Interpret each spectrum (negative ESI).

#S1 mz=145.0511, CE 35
strong (>30%): 118.040 [C6H4N3-] 145.051 [precursor]
medium (5-30%): 56.939 77.013 [C4HN2-] 121.847 133.826
Best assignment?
Ion C7H5N4-, likely [M-H]- of C7H6N4; structure open. Eluted at 20.7 min.

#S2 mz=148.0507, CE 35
strong (>30%): 65.013 [C3HN2-] 106.040 [C5H4N3-] 148.050 [precursor]
medium (5-30%): 105.092
Identity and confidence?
Ion C7H6N3O-, likely [M-H]- of C7H7N3O; structure open. Eluted at 20.9 min.

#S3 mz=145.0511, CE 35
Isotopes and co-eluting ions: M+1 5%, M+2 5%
strong (>30%): 118.040 [C6H4N3-]
medium (5-30%): 50.946 68.959 77.013 [C4HN2-] 145.051 [precursor]
Best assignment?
Ion C7H5N4-, likely [M-H]- of C7H6N4; structure open. Eluted at 17.8 min.

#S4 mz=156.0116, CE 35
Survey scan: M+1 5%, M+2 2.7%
strong (>30%): 92.049 [C6H6N-] 156.012 [precursor]
medium (5-30%): 79.980
weak (<5%): 61.969 63.961 78.972 93.033 [C6H5O-]
What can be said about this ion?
C6H7NO2S, seen as [M-H]-. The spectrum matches Benzenesulfonamide, N=S(=O)(O)c1ccccc1 (MSI level 2). Regioisomers cannot be ruled out by MS2. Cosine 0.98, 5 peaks. Eluted at 19.6 min.

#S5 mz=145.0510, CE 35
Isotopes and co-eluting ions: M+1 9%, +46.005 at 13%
strong (>30%): 118.040 [C6H4N3-] 145.051 [precursor]
medium (5-30%): 50.902 65.013 [C3HN2-] 77.013 [C4HN2-] 77.904
weak (<5%): 76.885
Best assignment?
Best formula C7H6N4 as [M-H]-; not identified further. Eluted at 18.9 min.

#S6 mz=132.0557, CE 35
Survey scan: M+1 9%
strong (>30%): 67.029 [C3H3N2-] 91.029 [C5H3N2-] 132.056 [precursor]
medium (5-30%): 64.018 [C4H2N-] 65.013 [C3HN2-] 81.045 105.045 [C6H5N2-]
weak (<5%): 50.002 [C3N-]
What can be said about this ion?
Level 4: C7H7N3 | [M-H]-. Eluted at 17.4 min.

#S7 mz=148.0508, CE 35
strong (>30%): 65.013 [C3HN2-] 121.040 [C6H5N2O-] 148.051 [precursor]
medium (5-30%): 55.950 65.997 [C3NO-] 82.040 [C3H4N3-] 106.040 [C5H4N3-]
Which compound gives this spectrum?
Ion C7H6N3O-, likely [M-H]- of C7H7N3O; structure open. Eluted at 20.6 min.

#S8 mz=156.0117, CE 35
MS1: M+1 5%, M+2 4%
strong (>30%): 92.049 [C6H6N-] 156.012 [precursor]
medium (5-30%): 79.980
weak (<5%): 61.969 78.972 93.033
What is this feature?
C6H6NO2S- fits the precursor and fragments; [M-H]- of C6H7NO2S. Structure not assigned. Eluted at 19.3 min.

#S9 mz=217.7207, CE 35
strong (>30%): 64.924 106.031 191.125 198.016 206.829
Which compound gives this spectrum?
Not annotated. Eluted at 17.6 min.

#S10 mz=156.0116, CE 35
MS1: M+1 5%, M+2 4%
strong (>30%): 92.049 [C6H6N-] 156.012 [precursor]
medium (5-30%): 79.980
weak (<5%): 61.969 78.972 93.033
Identity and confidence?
Level 4: C6H7NO2S | [M-H]-. Eluted at 21.3 min.

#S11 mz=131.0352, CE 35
strong (>30%): 89.013 131.035 [precursor]
medium (5-30%): 65.013 [C3HN2-]
weak (<5%): 72.936 74.929 104.024 128.911
Best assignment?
The ion is C6H3N4-. Eluted at 21.3 min.

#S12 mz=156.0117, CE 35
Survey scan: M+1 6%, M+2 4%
strong (>30%): 92.049 [C6H6N-] 156.012 [precursor]
medium (5-30%): 79.980
weak (<5%): 61.969 78.972 93.033
What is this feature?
Formula C6H7NO2S ([M-H]-), rings plus double bonds: 4. No structure assigned. Eluted at 21.0 min.

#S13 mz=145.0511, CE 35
strong (>30%): 118.040 [C6H4N3-]
medium (5-30%): 50.905 77.013 [C4HN2-] 87.957 145.051 [precursor]
What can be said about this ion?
Ion C7H5N4-, likely [M-H]- of C7H6N4; structure open. Eluted at 18.6 min.

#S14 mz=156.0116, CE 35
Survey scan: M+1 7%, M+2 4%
strong (>30%): 92.049 [C6H6N-] 156.012 [precursor]
medium (5-30%): 79.980
weak (<5%): 63.961 78.972 93.033
Which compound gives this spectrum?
C6H6NO2S- fits the precursor and fragments; [M-H]- of C6H7NO2S. Structure not assigned. Eluted at 18.9 min.

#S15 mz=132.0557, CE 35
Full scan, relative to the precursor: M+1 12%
strong (>30%): 67.029 [C3H3N2-] 91.029 [C5H3N2-] 105.045 [C6H5N2-] 132.056 [precursor]
medium (5-30%): 64.018 [C4H2N-] 65.013 [C3HN2-] 81.045 95.995
Annotation?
Level 4: C7H7N3 | [M-H]-. Eluted at 19.6 min.

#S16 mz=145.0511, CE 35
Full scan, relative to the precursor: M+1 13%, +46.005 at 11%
strong (>30%): 118.040 [C6H4N3-]
medium (5-30%): 62.904 64.018 [C4H2N-] 77.013 [C4HN2-] 145.051 [precursor]
Which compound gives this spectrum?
Ion C7H5N4-, likely [M-H]- of C7H6N4; structure open. Eluted at 18.2 min.

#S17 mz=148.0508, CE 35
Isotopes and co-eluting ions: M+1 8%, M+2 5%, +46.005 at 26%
strong (>30%): 65.013 [C3HN2-] 148.051 [precursor]
medium (5-30%): 65.997 [C3NO-] 67.029 [C3H3N2-] 105.045 [C6H5N2-] 106.040 [C5H4N3-] 121.003 121.040 [C6H5N2O-]
What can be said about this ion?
Ion C7H6N3O-, likely [M-H]- of C7H7N3O; structure open. Eluted at 21.5 min.

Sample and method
Instrument: Thermo Scientific Q Exactive
Run type: pooled QC
Sample metadata: dilution factor: 1; lc column type: HILIC; material: Suspended Marine Particulate Matter; Pooled; has internal standards: FALSE
Title: Glycine betaine uptake and metabolism in marine microbial communities
